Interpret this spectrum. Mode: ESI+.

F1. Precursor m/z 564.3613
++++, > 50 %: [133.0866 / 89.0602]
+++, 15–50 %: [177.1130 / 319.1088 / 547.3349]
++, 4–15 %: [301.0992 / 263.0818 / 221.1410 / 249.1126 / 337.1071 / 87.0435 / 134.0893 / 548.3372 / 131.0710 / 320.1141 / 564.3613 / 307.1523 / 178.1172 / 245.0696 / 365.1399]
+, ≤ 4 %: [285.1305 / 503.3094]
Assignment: [M+NH4]+ of C24H50O13. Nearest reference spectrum dodecaethylene glycol, OCCOCCOCCOCCOCCOCCOCCOCCOCCOCCOCCOCCO; the fit is partial, so an isomer is as likely. Retention 3.3 min.

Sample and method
Species: Homo sapiens
Mass spectrometer: maXis
Preparation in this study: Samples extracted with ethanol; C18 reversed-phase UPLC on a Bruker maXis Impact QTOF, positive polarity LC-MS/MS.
Material: feces
Clinical group: healthy late preterm infant
Method: C18 RP-UPLC maXis Impact positive mode
